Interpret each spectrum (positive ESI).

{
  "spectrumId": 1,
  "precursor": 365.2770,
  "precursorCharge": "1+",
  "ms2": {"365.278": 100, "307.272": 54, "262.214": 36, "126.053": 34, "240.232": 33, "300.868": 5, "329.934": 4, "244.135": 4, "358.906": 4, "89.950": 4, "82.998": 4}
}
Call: Lauramidopropyl betaine, CCCCCCCCCCCC(=O)NCCC[N+](C)(C)CC(=O)[O-] or a close isomer (C19H38N2O3, [M+Na]+). It comes off at 255 s.
Peak assignments: m/z 126.053 C4H9NNaO2+ | m/z 240.232 C15H30NO+ | m/z 262.214 C15H29NNaO+ | m/z 307.272 C17H36N2NaO+ | m/z 365.278 C19H38N2NaO3+ (precursor)
Chance of each structure for C19H38N2O3 [M+Na]+: Lauramidopropyl betaine, CCCCCCCCCCCC(=O)NCCC[N+](C)(C)CC(=O)[O-], p=93% | something else, p=7%

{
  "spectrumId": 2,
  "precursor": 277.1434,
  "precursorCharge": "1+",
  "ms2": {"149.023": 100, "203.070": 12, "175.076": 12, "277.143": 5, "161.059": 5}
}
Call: C16H21O4+; most likely C16H20O4 as [M+H]+. No structure assigned. It comes off at 273 s.
Peak assignments: m/z 149.023 C8H5O3+ | m/z 161.059 C10H9O2+ | m/z 175.076 C11H11O2+ | m/z 203.070 C12H11O3+ | m/z 277.143 C16H21O4+ (precursor)

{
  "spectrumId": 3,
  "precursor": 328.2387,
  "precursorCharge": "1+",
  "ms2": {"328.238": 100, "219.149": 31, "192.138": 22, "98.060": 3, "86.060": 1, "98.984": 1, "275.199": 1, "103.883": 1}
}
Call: The ion is C20H30N3O+. Another ion of the same compound would help confirm this. It comes off at 274 s.
Peak assignments: m/z 98.060 C5H8NO+ | m/z 192.138 C12H18NO+ | m/z 219.149 C13H19N2O+ | m/z 328.238 C20H30N3O+ (precursor)

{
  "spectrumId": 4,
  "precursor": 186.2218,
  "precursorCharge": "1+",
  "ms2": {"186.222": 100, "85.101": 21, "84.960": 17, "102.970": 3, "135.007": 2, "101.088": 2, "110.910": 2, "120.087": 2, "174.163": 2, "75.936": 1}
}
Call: The ion is C12H28N+. It comes off at 275 s.
Peak assignments: m/z 85.101 C6H13+ | m/z 186.222 C12H28N+ (precursor)

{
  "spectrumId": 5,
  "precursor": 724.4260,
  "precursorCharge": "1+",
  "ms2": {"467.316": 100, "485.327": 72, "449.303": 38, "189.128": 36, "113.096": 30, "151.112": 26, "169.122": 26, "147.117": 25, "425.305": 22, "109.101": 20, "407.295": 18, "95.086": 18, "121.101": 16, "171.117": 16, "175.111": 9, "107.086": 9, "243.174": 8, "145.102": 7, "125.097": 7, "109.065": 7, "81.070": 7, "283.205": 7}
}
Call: C38H62NO12+; most likely C38H58O12 as [M+NH4]+. No structure assigned. It comes off at 278 s.
Peak assignments: m/z 81.070 C6H9+ | m/z 95.086 C7H11+ | m/z 107.086 C8H11+ | m/z 109.065 C7H9O+ | m/z 109.101 C8H13+ | m/z 113.096 C7H13O+ | m/z 121.101 C9H13+ | m/z 125.097 C8H13O+ | m/z 145.102 C11H13+ | m/z 147.117 C11H15+ | m/z 151.112 C10H15O+ | m/z 169.122 C10H17O2+ | m/z 171.117 C13H15+ | m/z 175.111 C12H15O+ | m/z 189.128 C13H17O+ | m/z 243.174 C17H23O+ | m/z 283.205 C20H27O+ | m/z 407.295 C28H39O2+ | m/z 425.305 C28H41O3+ | m/z 467.316 C30H43O4+ | m/z 485.327 C30H45O5+

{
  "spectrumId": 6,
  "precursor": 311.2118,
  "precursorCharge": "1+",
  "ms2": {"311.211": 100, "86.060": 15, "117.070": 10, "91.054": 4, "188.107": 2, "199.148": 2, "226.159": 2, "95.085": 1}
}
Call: The ion is C20H27N2O+. It comes off at 278 s.
Peak assignments: m/z 86.060 C4H8NO+ | m/z 91.054 C7H7+ | m/z 95.085 C7H11+ | m/z 117.070 C9H9+ | m/z 188.107 C12H14NO+ | m/z 199.148 C15H19+ | m/z 226.159 C16H20N+ | m/z 311.211 C20H27N2O+ (precursor)

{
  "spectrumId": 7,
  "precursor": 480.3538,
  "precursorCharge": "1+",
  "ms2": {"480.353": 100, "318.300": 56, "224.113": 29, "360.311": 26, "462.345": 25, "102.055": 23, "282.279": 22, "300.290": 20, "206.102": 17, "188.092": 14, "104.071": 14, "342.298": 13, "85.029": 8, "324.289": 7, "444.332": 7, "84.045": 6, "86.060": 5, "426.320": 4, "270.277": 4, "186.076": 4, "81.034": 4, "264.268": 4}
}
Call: The ion is best explained as C24H50NO8+. It comes off at 280 s.
Peak assignments: m/z 81.034 C5H5O+ | m/z 84.045 C4H6NO+ | m/z 85.029 C4H5O2+ | m/z 86.060 C4H8NO+ | m/z 102.055 C4H8NO2+ | m/z 104.071 C4H10NO2+ | m/z 186.076 C8H12NO4+ | m/z 188.092 C8H14NO4+ | m/z 206.102 C8H16NO5+ | m/z 224.113 C8H18NO6+ | m/z 282.279 C18H36NO+ | m/z 300.290 C18H38NO2+ | m/z 318.300 C18H40NO3+ | m/z 360.311 C20H42NO4+ | m/z 426.320 C24H44NO5+ | m/z 444.332 C24H46NO6+ | m/z 480.353 C24H50NO8+ (precursor)

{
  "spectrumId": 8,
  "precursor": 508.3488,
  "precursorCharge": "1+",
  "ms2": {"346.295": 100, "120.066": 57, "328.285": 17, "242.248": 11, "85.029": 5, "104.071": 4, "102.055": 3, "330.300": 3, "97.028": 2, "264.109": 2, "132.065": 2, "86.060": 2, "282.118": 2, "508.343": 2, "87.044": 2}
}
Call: Ion C25H50NO9+; neutral C25H49NO9, RDBE 2; structure open. It comes off at 294 s.
Peak assignments: m/z 85.029 C4H5O2+ | m/z 120.066 C4H10NO3+ | m/z 242.248 C15H32NO+ | m/z 328.285 C19H38NO3+ | m/z 346.295 C19H40NO4+ | m/z 508.343 C25H50NO9+ (precursor)

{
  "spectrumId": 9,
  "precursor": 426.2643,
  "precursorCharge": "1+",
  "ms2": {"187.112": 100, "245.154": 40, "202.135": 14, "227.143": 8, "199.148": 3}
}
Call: The ion is C26H36NO4+. It comes off at 303 s.
Peak assignments: m/z 187.112 C13H15O+ | m/z 202.135 C14H18O+• | m/z 227.143 C16H19O+ | m/z 245.154 C16H21O2+

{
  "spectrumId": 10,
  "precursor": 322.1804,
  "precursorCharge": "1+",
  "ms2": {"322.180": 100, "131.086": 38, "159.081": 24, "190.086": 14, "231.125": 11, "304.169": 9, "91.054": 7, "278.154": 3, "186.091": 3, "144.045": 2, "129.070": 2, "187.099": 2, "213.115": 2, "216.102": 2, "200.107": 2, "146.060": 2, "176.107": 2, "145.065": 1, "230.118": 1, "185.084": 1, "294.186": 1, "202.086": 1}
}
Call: C21H24NO2+; most likely C21H23NO2 as [M+H]+. No structure assigned. It comes off at 303 s.
Peak assignments: m/z 91.054 C7H7+ | m/z 129.070 C10H9+ | m/z 131.086 C10H11+ | m/z 144.045 C9H6NO+ | m/z 146.060 C9H8NO+ | m/z 159.081 C11H11O+ | m/z 176.107 C11H14NO+ | m/z 186.091 C12H12NO+ | m/z 190.086 C11H12NO2+ | m/z 200.107 C13H14NO+ | m/z 216.102 C13H14NO2+ | m/z 231.125 C14H17NO2+• | m/z 278.154 C19H20NO+ | m/z 304.169 C21H22NO+ | m/z 322.180 C21H24NO2+ (precursor)

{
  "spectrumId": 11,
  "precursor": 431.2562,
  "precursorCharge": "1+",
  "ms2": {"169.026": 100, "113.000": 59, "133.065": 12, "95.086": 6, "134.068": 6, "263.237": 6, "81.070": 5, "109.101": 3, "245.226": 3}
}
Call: The ion is C22H40O6P+. Another ion of the same compound would help confirm this. It comes off at 310 s.
Peak assignments: m/z 81.070 C6H9+ | m/z 95.086 C7H11+ | m/z 113.000 CH6O4P+ | m/z 133.065 C9H9O+ | m/z 169.026 C4H10O5P+ | m/z 263.237 C18H31O+

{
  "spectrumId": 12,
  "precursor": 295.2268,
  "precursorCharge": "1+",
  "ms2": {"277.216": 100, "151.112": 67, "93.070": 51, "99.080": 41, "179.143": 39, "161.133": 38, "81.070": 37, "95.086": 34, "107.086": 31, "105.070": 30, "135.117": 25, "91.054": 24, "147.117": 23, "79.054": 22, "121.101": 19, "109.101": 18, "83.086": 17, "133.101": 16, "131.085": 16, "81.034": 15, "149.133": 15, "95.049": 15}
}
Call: The ion is C18H31O3+. It comes off at 316 s.
Peak assignments: m/z 79.054 C6H7+ | m/z 81.034 C5H5O+ | m/z 81.070 C6H9+ | m/z 83.086 C6H11+ | m/z 91.054 C7H7+ | m/z 93.070 C7H9+ | m/z 95.049 C6H7O+ | m/z 95.086 C7H11+ | m/z 99.080 C6H11O+ | m/z 105.070 C8H9+ | m/z 107.086 C8H11+ | m/z 109.101 C8H13+ | m/z 121.101 C9H13+ | m/z 131.085 C10H11+ | m/z 133.101 C10H13+ | m/z 135.117 C10H15+ | m/z 147.117 C11H15+ | m/z 149.133 C11H17+ | m/z 151.112 C10H15O+ | m/z 161.133 C12H17+ | m/z 179.143 C12H19O+ | m/z 277.216 C18H29O2+

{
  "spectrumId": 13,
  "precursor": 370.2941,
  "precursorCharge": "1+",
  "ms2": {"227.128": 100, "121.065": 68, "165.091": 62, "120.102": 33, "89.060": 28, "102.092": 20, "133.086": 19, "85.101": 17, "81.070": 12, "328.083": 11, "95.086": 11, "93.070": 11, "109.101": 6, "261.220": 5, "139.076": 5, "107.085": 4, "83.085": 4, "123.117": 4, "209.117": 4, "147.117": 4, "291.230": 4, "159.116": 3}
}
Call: The ion is C21H40NO4+. It comes off at 325 s.
Peak assignments: m/z 81.070 C6H9+ | m/z 83.085 C6H11+ | m/z 85.101 C6H13+ | m/z 93.070 C7H9+ | m/z 95.086 C7H11+ | m/z 107.085 C8H11+ | m/z 109.101 C8H13+ | m/z 121.065 C8H9O+ | m/z 123.117 C9H15+ | m/z 139.076 C8H11O2+ | m/z 165.091 C10H13O2+ | m/z 227.128 C12H19O4+

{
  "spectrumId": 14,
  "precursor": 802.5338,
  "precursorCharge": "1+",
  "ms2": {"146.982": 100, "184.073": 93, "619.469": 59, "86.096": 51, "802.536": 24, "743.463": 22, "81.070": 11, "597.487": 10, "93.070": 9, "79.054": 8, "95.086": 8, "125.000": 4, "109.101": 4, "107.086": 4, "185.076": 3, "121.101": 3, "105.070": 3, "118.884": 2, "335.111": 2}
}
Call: The ion is C44H78NNaO8P+. It comes off at 327 s.
Peak assignments: m/z 79.054 C6H7+ | m/z 81.070 C6H9+ | m/z 86.096 C5H12N+ | m/z 93.070 C7H9+ | m/z 95.086 C7H11+ | m/z 146.982 C2H5NaO4P+ | m/z 743.463 C41H69NaO8P+ | m/z 802.536 C44H78NNaO8P+ (precursor)

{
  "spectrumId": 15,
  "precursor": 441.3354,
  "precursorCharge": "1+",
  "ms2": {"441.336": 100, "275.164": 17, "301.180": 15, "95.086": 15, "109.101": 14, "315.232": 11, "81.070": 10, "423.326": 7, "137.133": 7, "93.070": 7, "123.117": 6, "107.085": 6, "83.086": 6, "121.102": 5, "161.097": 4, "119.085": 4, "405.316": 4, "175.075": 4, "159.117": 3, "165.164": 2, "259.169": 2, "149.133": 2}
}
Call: The ion is C29H45O3+. Another ion of the same compound would help confirm this. It comes off at 332 s.
Peak assignments: m/z 81.070 C6H9+ | m/z 83.086 C6H11+ | m/z 93.070 C7H9+ | m/z 95.086 C7H11+ | m/z 107.085 C8H11+ | m/z 109.101 C8H13+ | m/z 119.085 C9H11+ | m/z 121.102 C9H13+ | m/z 123.117 C9H15+ | m/z 137.133 C10H17+ | m/z 149.133 C11H17+ | m/z 159.117 C12H15+ | m/z 161.097 C11H13O+ | m/z 165.164 C12H21+ | m/z 175.075 C11H11O2+ | m/z 259.169 C17H23O2+ | m/z 275.164 C17H23O3+ | m/z 301.180 C19H25O3+ | m/z 315.232 C21H31O2+ | m/z 405.316 C29H41O+ | m/z 423.326 C29H43O2+ | m/z 441.336 C29H45O3+ (precursor)

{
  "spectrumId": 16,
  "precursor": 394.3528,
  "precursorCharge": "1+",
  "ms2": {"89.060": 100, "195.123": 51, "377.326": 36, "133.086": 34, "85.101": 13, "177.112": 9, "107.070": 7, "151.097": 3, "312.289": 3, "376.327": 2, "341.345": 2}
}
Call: C21H48NO5+; most likely C21H44O5 as [M+NH4]+. No structure assigned. Class: Organooxygen compounds. It comes off at 336 s.
Peak assignments: m/z 85.101 C6H13+ | m/z 107.070 C4H11O3+ | m/z 195.123 C8H19O5+ | m/z 377.326 C21H45O5+
Chance of each structure for C21H44O5 [M+NH4]+: 2-[2-[2-(2-tridecoxyethoxy)ethoxy]ethoxy]ethanol, CCCCCCCCCCCCCOCCOCCOCCOCCO, p=13% | 2-[2-[2-(2-tridecan-7-yloxyethoxy)ethoxy]ethoxy]ethanol, CCCCCCC(CCCCCC)OCCOCCOCCOCCO, p=6% | CCCCCCCCCCCC(C)OCCOCCOCCOCCO (in silico), p=4% | something else, p=77%

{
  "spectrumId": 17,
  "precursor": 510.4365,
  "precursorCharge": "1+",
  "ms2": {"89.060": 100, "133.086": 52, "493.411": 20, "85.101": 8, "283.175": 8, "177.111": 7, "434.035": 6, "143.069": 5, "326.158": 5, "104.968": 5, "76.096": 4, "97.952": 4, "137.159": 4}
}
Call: C27H60NO7+; most likely C27H56O7 as [M+NH4]+. No structure assigned. It comes off at 348 s.
Peak assignments: m/z 85.101 C6H13+ | m/z 143.069 C7H11O3+ | m/z 283.175 C12H27O7+ | m/z 493.411 C27H57O7+
Chance of each structure for C27H56O7 [M+NH4]+: CCCCCCCCCCCCCCCOCCOCCOCCOCCOCCOCCO, p=50% | something else, p=50%

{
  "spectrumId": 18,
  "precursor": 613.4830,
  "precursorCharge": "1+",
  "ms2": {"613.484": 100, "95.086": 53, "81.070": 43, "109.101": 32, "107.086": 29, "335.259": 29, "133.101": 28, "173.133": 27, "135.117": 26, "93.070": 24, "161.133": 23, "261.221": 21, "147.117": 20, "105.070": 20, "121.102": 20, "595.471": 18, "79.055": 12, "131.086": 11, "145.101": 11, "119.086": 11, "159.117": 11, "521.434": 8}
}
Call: The ion is C39H65O5+. It comes off at 367 s.
Peak assignments: m/z 79.055 C6H7+ | m/z 81.070 C6H9+ | m/z 93.070 C7H9+ | m/z 95.086 C7H11+ | m/z 105.070 C8H9+ | m/z 107.086 C8H11+ | m/z 109.101 C8H13+ | m/z 119.086 C9H11+ | m/z 121.102 C9H13+ | m/z 131.086 C10H11+ | m/z 133.101 C10H13+ | m/z 135.117 C10H15+ | m/z 145.101 C11H13+ | m/z 147.117 C11H15+ | m/z 159.117 C12H15+ | m/z 161.133 C12H17+ | m/z 173.133 C13H17+ | m/z 261.221 C18H29O+ | m/z 335.259 C21H35O3+ | m/z 521.434 C36H57O2+ | m/z 595.471 C39H63O4+ | m/z 613.484 C39H65O5+ (precursor)

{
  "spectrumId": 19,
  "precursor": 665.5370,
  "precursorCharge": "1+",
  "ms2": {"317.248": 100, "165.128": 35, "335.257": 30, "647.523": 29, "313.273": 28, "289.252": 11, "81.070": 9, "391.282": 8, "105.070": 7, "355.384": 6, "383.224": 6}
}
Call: Tentative composition C40H73O7+. It comes off at 397 s.
Peak assignments: m/z 81.070 C6H9+ | m/z 105.070 C8H9+ | m/z 165.128 C11H17O+ | m/z 289.252 C20H33O+ | m/z 313.273 C19H37O3+ | m/z 317.248 C21H33O2+ | m/z 335.257 C21H35O3+ | m/z 647.523 C40H71O6+

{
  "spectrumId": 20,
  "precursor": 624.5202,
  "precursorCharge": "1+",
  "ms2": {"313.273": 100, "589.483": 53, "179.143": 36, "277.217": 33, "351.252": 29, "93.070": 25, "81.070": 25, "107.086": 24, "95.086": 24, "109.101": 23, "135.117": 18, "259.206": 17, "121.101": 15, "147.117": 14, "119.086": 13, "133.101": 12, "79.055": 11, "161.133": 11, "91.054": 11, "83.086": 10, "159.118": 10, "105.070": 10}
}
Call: C37H70NO6+; most likely C37H66O6 as [M+NH4]+. No structure assigned. Class: Glycerolipids. It comes off at 398 s.
Peak assignments: m/z 79.055 C6H7+ | m/z 81.070 C6H9+ | m/z 83.086 C6H11+ | m/z 91.054 C7H7+ | m/z 93.070 C7H9+ | m/z 95.086 C7H11+ | m/z 105.070 C8H9+ | m/z 107.086 C8H11+ | m/z 109.101 C8H13+ | m/z 119.086 C9H11+ | m/z 121.101 C9H13+ | m/z 133.101 C10H13+ | m/z 135.117 C10H15+ | m/z 147.117 C11H15+ | m/z 159.118 C12H15+ | m/z 161.133 C12H17+ | m/z 179.143 C12H19O+ | m/z 259.206 C18H27O+ | m/z 277.217 C18H29O2+ | m/z 313.273 C19H37O3+ | m/z 351.252 C21H35O4+ | m/z 589.483 C37H65O5+

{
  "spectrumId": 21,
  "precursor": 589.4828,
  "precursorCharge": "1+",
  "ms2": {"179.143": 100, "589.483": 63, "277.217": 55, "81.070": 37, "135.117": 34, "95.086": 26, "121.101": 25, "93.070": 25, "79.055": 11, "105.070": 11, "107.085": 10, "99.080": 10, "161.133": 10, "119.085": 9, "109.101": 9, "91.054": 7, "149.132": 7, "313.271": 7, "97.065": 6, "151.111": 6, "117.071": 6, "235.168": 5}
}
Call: The ion is C37H65O5+. It comes off at 399 s.
Peak assignments: m/z 79.055 C6H7+ | m/z 81.070 C6H9+ | m/z 91.054 C7H7+ | m/z 93.070 C7H9+ | m/z 95.086 C7H11+ | m/z 97.065 C6H9O+ | m/z 99.080 C6H11O+ | m/z 105.070 C8H9+ | m/z 107.085 C8H11+ | m/z 109.101 C8H13+ | m/z 117.071 C9H9+ | m/z 119.085 C9H11+ | m/z 121.101 C9H13+ | m/z 135.117 C10H15+ | m/z 149.132 C11H17+ | m/z 151.111 C10H15O+ | m/z 161.133 C12H17+ | m/z 179.143 C12H19O+ | m/z 235.168 C15H23O2+ | m/z 277.217 C18H29O2+ | m/z 589.483 C37H65O5+ (precursor)

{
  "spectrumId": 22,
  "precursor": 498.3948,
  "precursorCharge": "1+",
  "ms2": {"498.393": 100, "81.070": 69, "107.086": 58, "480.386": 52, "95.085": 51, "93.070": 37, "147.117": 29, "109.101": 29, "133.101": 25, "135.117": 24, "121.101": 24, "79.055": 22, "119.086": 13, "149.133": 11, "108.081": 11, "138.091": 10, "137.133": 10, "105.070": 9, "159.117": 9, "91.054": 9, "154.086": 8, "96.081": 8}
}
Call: The ion is C32H52NO3+. It comes off at 406 s.
Peak assignments: m/z 79.055 C6H7+ | m/z 81.070 C6H9+ | m/z 91.054 C7H7+ | m/z 93.070 C7H9+ | m/z 95.085 C7H11+ | m/z 96.081 C6H10N+ | m/z 105.070 C8H9+ | m/z 107.086 C8H11+ | m/z 108.081 C7H10N+ | m/z 109.101 C8H13+ | m/z 119.086 C9H11+ | m/z 121.101 C9H13+ | m/z 133.101 C10H13+ | m/z 135.117 C10H15+ | m/z 137.133 C10H17+ | m/z 138.091 C8H12NO+ | m/z 147.117 C11H15+ | m/z 149.133 C11H17+ | m/z 154.086 C8H12NO2+ | m/z 159.117 C12H15+ | m/z 480.386 C32H50NO2+ | m/z 498.393 C32H52NO3+ (precursor)

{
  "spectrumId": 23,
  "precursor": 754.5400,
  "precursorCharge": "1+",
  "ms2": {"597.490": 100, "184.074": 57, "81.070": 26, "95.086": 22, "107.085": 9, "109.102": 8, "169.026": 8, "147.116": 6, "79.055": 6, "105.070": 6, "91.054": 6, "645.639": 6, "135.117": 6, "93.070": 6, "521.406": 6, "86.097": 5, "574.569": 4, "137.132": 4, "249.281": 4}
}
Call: Lipid: PC 34:4 (C42H76NO8P, [M+H]+). It comes off at 436 s.
Peak assignments: m/z 79.055 C6H7+ | m/z 81.070 C6H9+ | m/z 86.097 C5H12N+ | m/z 91.054 C7H7+ | m/z 93.070 C7H9+ | m/z 95.086 C7H11+ | m/z 105.070 C8H9+ | m/z 107.085 C8H11+ | m/z 109.102 C8H13+ | m/z 135.117 C10H15+ | m/z 137.132 C10H17+ | m/z 147.116 C11H15+ | m/z 169.026 C4H10O5P+ | m/z 184.074 C5H15NO4P+ | m/z 597.490 C39H65O4+

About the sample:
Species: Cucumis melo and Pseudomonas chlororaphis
Instrument: Q Exactive
Preparation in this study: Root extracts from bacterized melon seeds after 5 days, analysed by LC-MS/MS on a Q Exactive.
Time: 5 days
Material: seed root
Setting: root position: inicio
Treatment: Pseudomonas chlororaphis 1606
Project: Bacterized roots 3
